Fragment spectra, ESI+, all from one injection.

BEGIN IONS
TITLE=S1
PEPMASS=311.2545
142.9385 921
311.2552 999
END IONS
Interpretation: Unknown. Retention time: 1239 s.

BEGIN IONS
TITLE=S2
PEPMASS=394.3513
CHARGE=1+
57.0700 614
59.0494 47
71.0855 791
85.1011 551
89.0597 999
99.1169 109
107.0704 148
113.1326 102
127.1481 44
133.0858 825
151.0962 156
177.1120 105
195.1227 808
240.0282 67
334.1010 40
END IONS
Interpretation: C21H48NO5+; most likely C21H44O5 as [M+NH4]+. No structure assigned. Likely class: Organooxygen compounds. Retention time: 1238 s.
Peaks:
195.1227 C8H19O5+
151.0962 C6H15O4+
127.1481 C9H19+
113.1326 C8H17+
107.0704 C4H11O3+
99.1169 C7H15+
85.1011 C6H13+
71.0855 C5H11+
59.0494 C3H7O+
57.0700 C4H9+
Possible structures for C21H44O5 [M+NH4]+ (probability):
2-[2-[2-(2-tridecoxyethoxy)ethoxy]ethoxy]ethanol, CCCCCCCCCCCCCOCCOCCOCCOCCO: 0.30
2-[2-[2-[2-(11-methyldodecoxy)ethoxy]ethoxy]ethoxy]ethanol, CC(C)CCCCCCCCCCOCCOCCOCCOCCO: 0.05
other: 0.65

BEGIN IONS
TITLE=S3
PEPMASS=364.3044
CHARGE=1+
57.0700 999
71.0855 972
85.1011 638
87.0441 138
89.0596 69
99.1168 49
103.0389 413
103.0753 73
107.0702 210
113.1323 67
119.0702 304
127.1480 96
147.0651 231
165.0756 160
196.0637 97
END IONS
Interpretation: C19H42NO5+; most likely C19H38O5 as [M+NH4]+. No structure assigned. Retention time: 1223 s.
Peaks:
165.0756 C6H13O5+
147.0651 C6H11O4+
127.1480 C9H19+
119.0702 C5H11O3+
113.1323 C8H17+
107.0702 C4H11O3+
103.0753 C5H11O2+
103.0389 C4H7O3+
99.1168 C7H15+
87.0441 C4H7O2+
85.1011 C6H13+
71.0855 C5H11+
57.0700 C4H9+
Possible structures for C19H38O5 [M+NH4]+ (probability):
2-[2-(2-tridecoxyethoxy)ethoxy]acetic acid, CCCCCCCCCCCCCOCCOCCOCC(=O)O: 0.36
other: 0.64

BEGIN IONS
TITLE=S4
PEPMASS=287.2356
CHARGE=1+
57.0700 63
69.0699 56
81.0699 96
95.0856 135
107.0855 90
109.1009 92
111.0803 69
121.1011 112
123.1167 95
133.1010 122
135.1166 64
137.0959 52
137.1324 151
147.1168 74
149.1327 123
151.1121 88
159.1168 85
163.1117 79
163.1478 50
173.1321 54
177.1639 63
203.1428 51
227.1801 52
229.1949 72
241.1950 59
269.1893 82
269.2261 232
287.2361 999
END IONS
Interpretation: The ion is C20H31O+. Retention time: 1222 s.
Peaks:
287.2361 precursor
269.2261 C20H29+
241.1950 C18H25+
229.1949 C17H25+
227.1801 C17H23+
203.1428 C14H19O+
177.1639 C13H21+
173.1321 C13H17+
163.1478 C12H19+
163.1117 C11H15O+
159.1168 C12H15+
151.1121 C10H15O+
149.1327 C11H17+
147.1168 C11H15+
137.1324 C10H17+
137.0959 C9H13O+
135.1166 C10H15+
133.1010 C10H13+
123.1167 C9H15+
121.1011 C9H13+
111.0803 C7H11O+
109.1009 C8H13+
107.0855 C8H11+
95.0856 C7H11+
81.0699 C6H9+
69.0699 C5H9+
57.0700 C4H9+

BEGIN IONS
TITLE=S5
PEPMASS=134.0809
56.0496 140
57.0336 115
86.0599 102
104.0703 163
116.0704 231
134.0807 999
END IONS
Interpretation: No annotation. Retention time: 1380 s.

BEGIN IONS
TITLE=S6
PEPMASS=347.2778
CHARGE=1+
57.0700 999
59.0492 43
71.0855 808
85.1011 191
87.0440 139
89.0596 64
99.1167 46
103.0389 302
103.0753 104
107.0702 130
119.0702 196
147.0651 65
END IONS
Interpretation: C19H39O5+; most likely C19H38O5 as [M+H]+. No structure assigned. Retention time: 1214 s.
Peaks:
147.0651 C6H11O4+
119.0702 C5H11O3+
107.0702 C4H11O3+
103.0753 C5H11O2+
103.0389 C4H7O3+
99.1167 C7H15+
87.0440 C4H7O2+
85.1011 C6H13+
71.0855 C5H11+
59.0492 C3H7O+
57.0700 C4H9+
Possible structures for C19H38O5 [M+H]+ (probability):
2-[2-(2-tridecoxyethoxy)ethoxy]acetic acid, CCCCCCCCCCCCCOCCOCCOCC(=O)O: 0.48
other: 0.52

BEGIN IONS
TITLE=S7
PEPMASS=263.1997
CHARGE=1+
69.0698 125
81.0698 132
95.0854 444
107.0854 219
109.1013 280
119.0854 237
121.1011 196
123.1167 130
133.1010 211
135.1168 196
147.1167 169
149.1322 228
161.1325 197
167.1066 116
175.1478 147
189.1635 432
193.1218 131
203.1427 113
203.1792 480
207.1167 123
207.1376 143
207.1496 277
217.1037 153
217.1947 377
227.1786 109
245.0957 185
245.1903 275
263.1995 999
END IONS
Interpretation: The ion is C17H27O2+. Retention time: 1177 s.
Peaks:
263.1995 precursor
245.1903 C17H25O+
227.1786 C17H23+
217.1947 C16H25+
207.1376 C13H19O2+
203.1792 C15H23+
203.1427 C14H19O+
193.1218 C12H17O2+
189.1635 C14H21+
175.1478 C13H19+
167.1066 C10H15O2+
161.1325 C12H17+
149.1322 C11H17+
147.1167 C11H15+
135.1168 C10H15+
133.1010 C10H13+
123.1167 C9H15+
121.1011 C9H13+
119.0854 C9H11+
109.1013 C8H13+
107.0854 C8H11+
95.0854 C7H11+
81.0698 C6H9+
69.0698 C5H9+

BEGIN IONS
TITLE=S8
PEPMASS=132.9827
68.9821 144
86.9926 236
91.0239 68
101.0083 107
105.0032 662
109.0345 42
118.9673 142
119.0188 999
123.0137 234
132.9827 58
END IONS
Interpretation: No confident match or formula. Retention time: 1455 s.

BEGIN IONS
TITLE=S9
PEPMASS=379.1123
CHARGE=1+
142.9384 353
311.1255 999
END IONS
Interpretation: Not annotated. Retention time: 1204 s.

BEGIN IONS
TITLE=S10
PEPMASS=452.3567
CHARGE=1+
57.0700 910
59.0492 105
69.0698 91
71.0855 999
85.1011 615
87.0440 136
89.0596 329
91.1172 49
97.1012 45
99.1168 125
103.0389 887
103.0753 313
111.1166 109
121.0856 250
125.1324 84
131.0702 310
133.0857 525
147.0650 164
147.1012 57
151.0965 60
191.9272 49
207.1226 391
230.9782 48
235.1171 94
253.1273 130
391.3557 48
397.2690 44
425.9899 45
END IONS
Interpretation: C23H50NO7+; most likely C23H46O7 as [M+NH4]+. No structure assigned. Likely class: Carboxylic acids and derivatives. Retention time: 1223 s.
Peaks:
253.1273 C10H21O7+
235.1171 C10H19O6+
207.1226 C9H19O5+
151.0965 C6H15O4+
147.1012 C7H15O3+
147.0650 C6H11O4+
133.0857 C6H13O3+
131.0702 C6H11O3+
125.1324 C9H17+
121.0856 C5H13O3+
111.1166 C8H15+
103.0753 C5H11O2+
103.0389 C4H7O3+
99.1168 C7H15+
97.1012 C7H13+
89.0596 C4H9O2+
87.0440 C4H7O2+
85.1011 C6H13+
71.0855 C5H11+
69.0698 C5H9+
59.0492 C3H7O+
57.0700 C4H9+
Possible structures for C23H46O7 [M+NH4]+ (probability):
CCCCCCCCCCCCCOCCOCCOCCOCCOCC(=O)O: 0.30
CCCCCCCCCCCCCOC(=O)COCCOCCOCCOCCO: 0.18
other: 0.52

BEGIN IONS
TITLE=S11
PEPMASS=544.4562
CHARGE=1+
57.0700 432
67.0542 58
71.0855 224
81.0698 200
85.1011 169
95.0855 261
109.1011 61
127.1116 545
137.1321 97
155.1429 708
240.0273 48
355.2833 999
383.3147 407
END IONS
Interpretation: C31H62NO6+; most likely C31H58O6 as [M+NH4]+. No structure assigned. Retention time: 1329 s.
Peaks:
383.3147 C23H43O4+
355.2833 C21H39O4+
155.1429 C10H19O+
137.1321 C10H17+
127.1116 C8H15O+
109.1011 C8H13+
95.0855 C7H11+
85.1011 C6H13+
81.0698 C6H9+
71.0855 C5H11+
67.0542 C5H7+
57.0700 C4H9+

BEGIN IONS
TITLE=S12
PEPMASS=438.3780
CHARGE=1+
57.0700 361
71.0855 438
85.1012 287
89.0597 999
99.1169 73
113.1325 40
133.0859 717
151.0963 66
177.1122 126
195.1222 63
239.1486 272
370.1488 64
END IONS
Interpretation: C23H52NO6+; most likely C23H48O6 as [M+NH4]+. No structure assigned. Likely class: Organooxygen compounds. Retention time: 1239 s.
Peaks:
239.1486 C10H23O6+
195.1222 C8H19O5+
151.0963 C6H15O4+
113.1325 C8H17+
99.1169 C7H15+
85.1012 C6H13+
71.0855 C5H11+
57.0700 C4H9+
Possible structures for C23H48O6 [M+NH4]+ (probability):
2-[2-[2-[2-(2-tridecoxyethoxy)ethoxy]ethoxy]ethoxy]ethanol, CCCCCCCCCCCCCOCCOCCOCCOCCOCCO: 0.30
other: 0.70

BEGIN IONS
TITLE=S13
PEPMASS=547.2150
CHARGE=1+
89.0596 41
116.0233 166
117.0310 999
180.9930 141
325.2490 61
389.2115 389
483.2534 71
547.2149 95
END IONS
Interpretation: C27H40NaO6S2+; most likely C27H40O6S2 as [M+Na]+. No structure assigned. Retention time: 1228 s.
Peaks:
547.2149 precursor
483.2534 C27H40NaO4S+
325.2490 C21H34NaO+
180.9930 C6H6NaO3S+
117.0310 C6H6NaO+
Possible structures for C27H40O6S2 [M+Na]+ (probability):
diphenyl pentadecane-1,1-disulfonate, CCCCCCCCCCCCCCC(S(=O)(=O)Oc1ccccc1)S(=O)(=O)Oc1ccccc1: 0.49
other: 0.51

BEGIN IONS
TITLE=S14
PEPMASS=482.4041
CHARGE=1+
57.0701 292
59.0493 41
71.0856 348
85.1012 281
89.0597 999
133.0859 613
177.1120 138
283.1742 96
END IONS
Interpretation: C25H56NO7+; most likely C25H52O7 as [M+NH4]+. No structure assigned. Likely class: Organooxygen compounds. Retention time: 1238 s.
Peaks:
283.1742 C12H27O7+
85.1012 C6H13+
71.0856 C5H11+
59.0493 C3H7O+
57.0701 C4H9+
Possible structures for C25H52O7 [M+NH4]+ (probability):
CCCCCCCCCCCCCOCCOCCOCCOCCOCCOCCO: 0.30
CC(C)CCCCCCCCCCOCCOCCOCCOCCOCCOCCO: 0.11
other: 0.59

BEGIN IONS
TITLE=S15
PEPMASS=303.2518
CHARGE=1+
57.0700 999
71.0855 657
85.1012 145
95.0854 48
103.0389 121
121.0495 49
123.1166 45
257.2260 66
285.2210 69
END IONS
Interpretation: C17H35O4+; most likely C17H34O4 as [M+H]+. No structure assigned. Retention time: 1213 s.
Peaks:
123.1166 C9H15+
121.0495 C4H9O4+
103.0389 C4H7O3+
95.0854 C7H11+
85.1012 C6H13+
71.0855 C5H11+
57.0700 C4H9+

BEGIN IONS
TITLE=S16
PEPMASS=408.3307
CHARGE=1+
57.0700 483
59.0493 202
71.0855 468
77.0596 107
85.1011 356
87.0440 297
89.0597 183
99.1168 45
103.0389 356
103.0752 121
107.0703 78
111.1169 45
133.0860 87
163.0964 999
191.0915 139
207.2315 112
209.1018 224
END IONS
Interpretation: C21H46NO6+; most likely C21H42O6 as [M+NH4]+. No structure assigned. Retention time: 1235 s.
Peaks:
209.1018 C8H17O6+
191.0915 C8H15O5+
163.0964 C7H15O4+
111.1169 C8H15+
107.0703 C4H11O3+
103.0752 C5H11O2+
103.0389 C4H7O3+
99.1168 C7H15+
87.0440 C4H7O2+
85.1011 C6H13+
77.0596 C3H9O2+
71.0855 C5H11+
59.0493 C3H7O+
57.0700 C4H9+
Possible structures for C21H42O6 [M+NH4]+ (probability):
2-[2-[2-(2-tridecoxyethoxy)ethoxy]ethoxy]acetic acid, CCCCCCCCCCCCCOCCOCCOCCOCC(=O)O: 0.30
other: 0.70

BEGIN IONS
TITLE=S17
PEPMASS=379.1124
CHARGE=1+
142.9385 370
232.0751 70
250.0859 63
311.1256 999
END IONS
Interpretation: Not annotated. Retention time: 1214 s.

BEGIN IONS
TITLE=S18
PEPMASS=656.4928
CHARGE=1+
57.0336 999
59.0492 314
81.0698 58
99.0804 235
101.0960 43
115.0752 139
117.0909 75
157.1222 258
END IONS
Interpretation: C33H70NO11+; most likely C33H66O11 as [M+NH4]+. No structure assigned. Likely class: Organooxygen compounds. Retention time: 1171 s.
Peaks:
157.1222 C9H17O2+
117.0909 C6H13O2+
115.0752 C6H11O2+
101.0960 C6H13O+
99.0804 C6H11O+
81.0698 C6H9+
59.0492 C3H7O+
57.0336 C3H5O+
Possible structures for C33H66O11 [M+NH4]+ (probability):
C=CCOCC(C)OCC(C)OCC(C)OCC(C)OCC(C)OCC(C)OCC(C)OCC(C)OCC(C)OCC(C)O (in silico): 0.10
C=CCOC(C)COC(C)COC(C)COC(C)COC(C)COC(C)COC(C)COC(C)COC(C)COC(C)CO (in silico): 0.08
CCC(C)(C)C(=O)OCC(C)OCC(C)OCC(C)OCC(C)OCC(C)OCC(C)OCC(C)OCC(C)OCC(C)O: 0.03
C=CCOCCCOCCCOCCCOCCCOCCCOCCCOCCCOCCCOCCCOCC(C)O: 0.03
other: 0.76

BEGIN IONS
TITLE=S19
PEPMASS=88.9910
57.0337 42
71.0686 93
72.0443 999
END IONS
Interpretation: Unassigned. Retention time: 1468 s.

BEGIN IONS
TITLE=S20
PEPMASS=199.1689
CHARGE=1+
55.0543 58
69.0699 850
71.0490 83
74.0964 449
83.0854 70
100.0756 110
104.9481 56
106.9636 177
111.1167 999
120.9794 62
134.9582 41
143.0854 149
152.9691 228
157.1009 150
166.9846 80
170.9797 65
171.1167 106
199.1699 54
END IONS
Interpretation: C12H23O2+; most likely C12H22O2 as [M+H]+. No structure assigned. Retention time: 1184 s.
Peaks:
199.1699 precursor
111.1167 C8H15+
83.0854 C6H11+
71.0490 C4H7O+
69.0699 C5H9+
55.0543 C4H7+

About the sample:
Instrument: Q Exactive HF
Setting: river, Luxembourg monitoring
Extract: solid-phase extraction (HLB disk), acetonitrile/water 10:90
Material: river surface water
Method: LC-HRMS Q Exactive HF, positive mode
Title: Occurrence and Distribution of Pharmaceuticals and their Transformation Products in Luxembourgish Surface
